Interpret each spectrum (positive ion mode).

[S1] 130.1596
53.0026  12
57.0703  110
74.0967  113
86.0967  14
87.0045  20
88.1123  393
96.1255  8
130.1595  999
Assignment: Composition C8H20N+; not identified further. Likely class: Organonitrogen compounds. Retention 10.0 min.
Peaks: 57.0703: C4H9+ (C4H11N lost) | 74.0967: C4H12N+ (C4H8 lost) | 88.1123: C5H14N+ (C3H6 lost) | 130.1595: C8H20N+ (precursor)

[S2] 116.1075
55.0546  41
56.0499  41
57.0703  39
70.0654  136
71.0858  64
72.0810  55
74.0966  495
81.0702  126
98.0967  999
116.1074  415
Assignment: Composition C6H14NO+; not identified further. Retention 9.9 min.
Peaks: 55.0546: C4H7+ (C2H7NO lost) | 56.0499: C3H6N+ (C3H8O lost) | 70.0654: C4H8N+ (C2H6O lost) | 71.0858: C5H11+ (CH3NO lost) | 72.0810: C4H10N+ (C2H4O lost) | 74.0966: C4H12N+ (C2H2O lost) | 81.0702: C6H9+ (H2O + NH3 lost) | 98.0967: C6H12N+ (H2O lost) | 116.1074: C6H14NO+ (precursor)

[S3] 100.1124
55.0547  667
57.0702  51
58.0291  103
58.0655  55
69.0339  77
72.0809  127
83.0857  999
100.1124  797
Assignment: Composition C6H14N+; not identified further. Likely class: Organonitrogen compounds. Retention 9.9 min.
Peaks: 55.0547: C4H7+ (C2H7N lost) | 57.0702: C4H9+ (C2H5N lost) | 58.0655: C3H8N+ (C3H6 lost) | 72.0809: C4H10N+ (C2H4 lost) | 83.0857: C6H11+ (NH3 lost) | 100.1124: C6H14N+ (precursor)

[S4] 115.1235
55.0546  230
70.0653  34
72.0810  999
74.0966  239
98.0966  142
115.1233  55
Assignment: Likely formula C6H14N2 ([M+H]+, ion C6H15N2+). Retention 9.9 min.
Peaks: 55.0546: C4H7+ (C2H8N2 lost) | 72.0810: C4H10N+ (C2H5N lost) | 74.0966: C4H12N+ (C2H3N lost) | 98.0966: C6H12N+ (NH3 lost) | 115.1233: C6H15N2+ (precursor)

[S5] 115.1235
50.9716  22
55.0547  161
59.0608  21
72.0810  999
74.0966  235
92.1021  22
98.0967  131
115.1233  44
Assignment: Likely formula C6H14N2 ([M+H]+, ion C6H15N2+). Retention 10.0 min.
Peaks: 55.0547: C4H7+ (C2H8N2 lost) | 72.0810: C4H10N+ (C2H5N lost) | 74.0966: C4H12N+ (C2H3N lost) | 98.0967: C6H12N+ (NH3 lost) | 115.1233: C6H15N2+ (precursor)

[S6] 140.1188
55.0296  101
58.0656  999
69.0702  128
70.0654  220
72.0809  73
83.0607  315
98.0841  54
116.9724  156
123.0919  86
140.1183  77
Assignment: Likely formula C7H13N3 ([M+H]+, ion C7H14N3+). Retention 9.8 min.
Peaks: 55.0296: C2H3N2+ (C5H11N lost) | 58.0656: C3H8N+ (C4H6N2 lost) | 69.0702: C5H9+ (C2H5N3 lost) | 70.0654: C4H8N+ (C3H6N2 lost) | 72.0809: C4H10N+ (C3H4N2 lost) | 83.0607: C4H7N2+ (C3H7N lost) | 123.0919: C7H11N2+ (NH3 lost) | 140.1183: C7H14N3+ (precursor)
Ranked candidates for C7H13N3 [M+H]+: Triazabicyclodecene, C1CN=C2NCCCN2C1: 23% | other: 77%

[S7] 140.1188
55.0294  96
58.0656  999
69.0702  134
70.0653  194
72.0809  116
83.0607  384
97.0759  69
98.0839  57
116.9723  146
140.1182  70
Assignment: Likely formula C7H13N3 ([M+H]+, ion C7H14N3+). Retention 10.0 min.
Peaks: 55.0294: C2H3N2+ (C5H11N lost) | 58.0656: C3H8N+ (C4H6N2 lost) | 69.0702: C5H9+ (C2H5N3 lost) | 70.0653: C4H8N+ (C3H6N2 lost) | 72.0809: C4H10N+ (C3H4N2 lost) | 83.0607: C4H7N2+ (C3H7N lost) | 97.0759: C5H9N2+ (C2H5N lost) | 140.1182: C7H14N3+ (precursor)
Ranked candidates for C7H13N3 [M+H]+: Triazabicyclodecene, C1CN=C2NCCCN2C1: 23% | other: 77%

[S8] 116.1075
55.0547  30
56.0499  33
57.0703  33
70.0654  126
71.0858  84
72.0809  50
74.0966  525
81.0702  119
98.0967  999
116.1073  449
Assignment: Composition C6H14NO+; not identified further. Retention 9.8 min.
Peaks: 70.0654: C4H8N+ (C2H6O lost) | 71.0858: C5H11+ (CH3NO lost) | 72.0809: C4H10N+ (C2H4O lost) | 74.0966: C4H12N+ (C2H2O lost) | 81.0702: C6H9+ (H2O + NH3 lost) | 98.0967: C6H12N+ (H2O lost) | 116.1073: C6H14NO+ (precursor)

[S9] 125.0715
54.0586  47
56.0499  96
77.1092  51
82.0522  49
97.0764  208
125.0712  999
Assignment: Likely formula C6H8N2O ([M+H]+, ion C6H9N2O+). Retention 10.0 min.
Peaks: 56.0499: C3H6N+ (C3H3NO lost) | 97.0764: C5H9N2+ (CO lost) | 125.0712: C6H9N2O+ (precursor)
Ranked candidates for C6H8N2O [M+H]+: 2,3-dimethyl-5-methylideneimidazol-4-one, C=C1N=C(C)N(C)C1=O: 7% | N-(1-cyanocyclopropyl)-N-methylformamide, CN(C=O)C1(C#N)CC1: 6% | 2-hydroxy-3,6-dimethylpyrazine, Cc1cnc(C)c(=O)[nH]1: 6% | other: 81%

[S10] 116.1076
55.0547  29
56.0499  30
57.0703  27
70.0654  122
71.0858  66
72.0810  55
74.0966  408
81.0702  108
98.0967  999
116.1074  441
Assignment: Composition C6H14NO+; not identified further. Retention 10.0 min.
Peaks: 70.0654: C4H8N+ (C2H6O lost) | 71.0858: C5H11+ (CH3NO lost) | 72.0810: C4H10N+ (C2H4O lost) | 74.0966: C4H12N+ (C2H2O lost) | 81.0702: C6H9+ (H2O + NH3 lost) | 98.0967: C6H12N+ (H2O lost) | 116.1074: C6H14NO+ (precursor)

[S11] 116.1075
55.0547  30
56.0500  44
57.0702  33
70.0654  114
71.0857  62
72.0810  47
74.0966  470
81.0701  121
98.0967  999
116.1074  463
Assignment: Composition C6H14NO+; not identified further. Retention 9.7 min.
Peaks: 56.0500: C3H6N+ (C3H8O lost) | 70.0654: C4H8N+ (C2H6O lost) | 71.0857: C5H11+ (CH3NO lost) | 72.0810: C4H10N+ (C2H4O lost) | 74.0966: C4H12N+ (C2H2O lost) | 81.0701: C6H9+ (H2O + NH3 lost) | 98.0967: C6H12N+ (H2O lost) | 116.1074: C6H14NO+ (precursor)

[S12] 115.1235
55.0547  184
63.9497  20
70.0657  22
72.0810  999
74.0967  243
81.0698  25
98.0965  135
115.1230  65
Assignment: Likely formula C6H14N2 ([M+H]+, ion C6H15N2+). Retention 9.8 min.
Peaks: 55.0547: C4H7+ (C2H8N2 lost) | 72.0810: C4H10N+ (C2H5N lost) | 74.0967: C4H12N+ (C2H3N lost) | 98.0965: C6H12N+ (NH3 lost) | 115.1230: C6H15N2+ (precursor)

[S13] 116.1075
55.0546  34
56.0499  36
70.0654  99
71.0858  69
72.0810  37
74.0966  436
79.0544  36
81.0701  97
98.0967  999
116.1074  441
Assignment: Composition C6H14NO+; not identified further. Retention 9.8 min.
Peaks: 70.0654: C4H8N+ (C2H6O lost) | 71.0858: C5H11+ (CH3NO lost) | 74.0966: C4H12N+ (C2H2O lost) | 81.0701: C6H9+ (H2O + NH3 lost) | 98.0967: C6H12N+ (H2O lost) | 116.1074: C6H14NO+ (precursor)

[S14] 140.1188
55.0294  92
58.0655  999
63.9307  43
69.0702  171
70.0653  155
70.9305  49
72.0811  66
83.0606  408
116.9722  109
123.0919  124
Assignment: Likely formula C7H13N3 ([M+H]+, ion C7H14N3+). Retention 9.7 min.
Peaks: 55.0294: C2H3N2+ (C5H11N lost) | 58.0655: C3H8N+ (C4H6N2 lost) | 69.0702: C5H9+ (C2H5N3 lost) | 70.0653: C4H8N+ (C3H6N2 lost) | 72.0811: C4H10N+ (C3H4N2 lost) | 83.0606: C4H7N2+ (C3H7N lost) | 123.0919: C7H11N2+ (NH3 lost)
Ranked candidates for C7H13N3 [M+H]+: Triazabicyclodecene, C1CN=C2NCCCN2C1: 23% | other: 77%

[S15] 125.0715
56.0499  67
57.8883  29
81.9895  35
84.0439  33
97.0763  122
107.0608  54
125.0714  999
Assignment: Likely formula C6H8N2O ([M+H]+, ion C6H9N2O+). Retention 9.7 min.
Peaks: 56.0499: C3H6N+ (C3H3NO lost) | 84.0439: C4H6NO+ (C2H3N lost) | 97.0763: C5H9N2+ (CO lost) | 107.0608: C6H7N2+ (H2O lost) | 125.0714: C6H9N2O+ (precursor)

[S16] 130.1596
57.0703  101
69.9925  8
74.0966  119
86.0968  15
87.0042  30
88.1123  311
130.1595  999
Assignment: Composition C8H20N+; not identified further. Likely class: Organonitrogen compounds. May be an in-source fragment. Retention 9.8 min.
Peaks: 57.0703: C4H9+ (C4H11N lost) | 74.0966: C4H12N+ (C4H8 lost) | 86.0968: C5H12N+ (C3H8 lost) | 88.1123: C5H14N+ (C3H6 lost) | 130.1595: C8H20N+ (precursor)

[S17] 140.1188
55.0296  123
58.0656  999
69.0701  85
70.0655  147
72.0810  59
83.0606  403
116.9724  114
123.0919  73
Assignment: Likely formula C7H13N3 ([M+H]+, ion C7H14N3+). Retention 9.8 min.
Peaks: 55.0296: C2H3N2+ (C5H11N lost) | 58.0656: C3H8N+ (C4H6N2 lost) | 69.0701: C5H9+ (C2H5N3 lost) | 70.0655: C4H8N+ (C3H6N2 lost) | 72.0810: C4H10N+ (C3H4N2 lost) | 83.0606: C4H7N2+ (C3H7N lost) | 123.0919: C7H11N2+ (NH3 lost)
Ranked candidates for C7H13N3 [M+H]+: Triazabicyclodecene, C1CN=C2NCCCN2C1: 23% | other: 77%

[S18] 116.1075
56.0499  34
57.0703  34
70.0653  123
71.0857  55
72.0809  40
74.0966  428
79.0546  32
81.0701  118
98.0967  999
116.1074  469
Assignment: Composition C6H14NO+; not identified further. Retention 9.9 min.
Peaks: 70.0653: C4H8N+ (C2H6O lost) | 71.0857: C5H11+ (CH3NO lost) | 74.0966: C4H12N+ (C2H2O lost) | 81.0701: C6H9+ (H2O + NH3 lost) | 98.0967: C6H12N+ (H2O lost) | 116.1074: C6H14NO+ (precursor)

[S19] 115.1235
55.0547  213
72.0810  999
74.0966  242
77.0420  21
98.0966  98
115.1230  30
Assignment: Likely formula C6H14N2 ([M+H]+, ion C6H15N2+). Retention 9.7 min.
Peaks: 55.0547: C4H7+ (C2H8N2 lost) | 72.0810: C4H10N+ (C2H5N lost) | 74.0966: C4H12N+ (C2H3N lost) | 98.0966: C6H12N+ (NH3 lost) | 115.1230: C6H15N2+ (precursor)

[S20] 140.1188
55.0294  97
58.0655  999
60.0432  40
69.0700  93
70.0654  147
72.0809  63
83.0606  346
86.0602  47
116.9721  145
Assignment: Likely formula C7H13N3 ([M+H]+, ion C7H14N3+). Retention 9.9 min.
Peaks: 55.0294: C2H3N2+ (C5H11N lost) | 58.0655: C3H8N+ (C4H6N2 lost) | 69.0700: C5H9+ (C2H5N3 lost) | 70.0654: C4H8N+ (C3H6N2 lost) | 72.0809: C4H10N+ (C3H4N2 lost) | 83.0606: C4H7N2+ (C3H7N lost)
Ranked candidates for C7H13N3 [M+H]+: Triazabicyclodecene, C1CN=C2NCCCN2C1: 23% | other: 77%

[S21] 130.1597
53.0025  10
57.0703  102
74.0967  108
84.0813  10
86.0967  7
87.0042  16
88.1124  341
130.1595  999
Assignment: Composition C8H20N+; not identified further. Likely class: Organonitrogen compounds. Retention 9.7 min.
Peaks: 57.0703: C4H9+ (C4H11N lost) | 74.0967: C4H12N+ (C4H8 lost) | 88.1124: C5H14N+ (C3H6 lost) | 130.1595: C8H20N+ (precursor)

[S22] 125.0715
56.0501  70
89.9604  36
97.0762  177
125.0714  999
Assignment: Likely formula C6H8N2O ([M+H]+, ion C6H9N2O+). Retention 9.8 min.
Peaks: 56.0501: C3H6N+ (C3H3NO lost) | 97.0762: C5H9N2+ (CO lost) | 125.0714: C6H9N2O+ (precursor)

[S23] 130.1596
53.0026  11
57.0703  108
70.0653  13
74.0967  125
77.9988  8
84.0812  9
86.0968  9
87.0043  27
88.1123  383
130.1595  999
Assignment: Composition C8H20N+; not identified further. Likely class: Organonitrogen compounds. Retention 9.9 min.
Peaks: 57.0703: C4H9+ (C4H11N lost) | 74.0967: C4H12N+ (C4H8 lost) | 88.1123: C5H14N+ (C3H6 lost) | 130.1595: C8H20N+ (precursor)

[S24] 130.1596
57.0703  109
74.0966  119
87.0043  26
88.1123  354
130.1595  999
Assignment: Composition C8H20N+; not identified further. Likely class: Organonitrogen compounds. Retention 9.9 min.
Peaks: 57.0703: C4H9+ (C4H11N lost) | 74.0966: C4H12N+ (C4H8 lost) | 88.1123: C5H14N+ (C3H6 lost) | 130.1595: C8H20N+ (precursor)

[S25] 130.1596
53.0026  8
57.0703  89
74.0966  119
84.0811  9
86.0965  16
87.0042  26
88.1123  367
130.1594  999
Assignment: Composition C8H20N+; not identified further. Likely class: Organonitrogen compounds. May be an in-source fragment. Retention 9.8 min.
Peaks: 57.0703: C4H9+ (C4H11N lost) | 74.0966: C4H12N+ (C4H8 lost) | 86.0965: C5H12N+ (C3H8 lost) | 88.1123: C5H14N+ (C3H6 lost) | 130.1594: C8H20N+ (precursor)

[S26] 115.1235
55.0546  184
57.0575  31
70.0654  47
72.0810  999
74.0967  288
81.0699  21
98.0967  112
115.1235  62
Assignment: Likely formula C6H14N2 ([M+H]+, ion C6H15N2+). Retention 9.8 min.
Peaks: 55.0546: C4H7+ (C2H8N2 lost) | 70.0654: C4H8N+ (C2H7N lost) | 72.0810: C4H10N+ (C2H5N lost) | 74.0967: C4H12N+ (C2H3N lost) | 98.0967: C6H12N+ (NH3 lost) | 115.1235: C6H15N2+ (precursor)

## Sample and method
Species: Mus musculus
Instrument: Q Exactive
Data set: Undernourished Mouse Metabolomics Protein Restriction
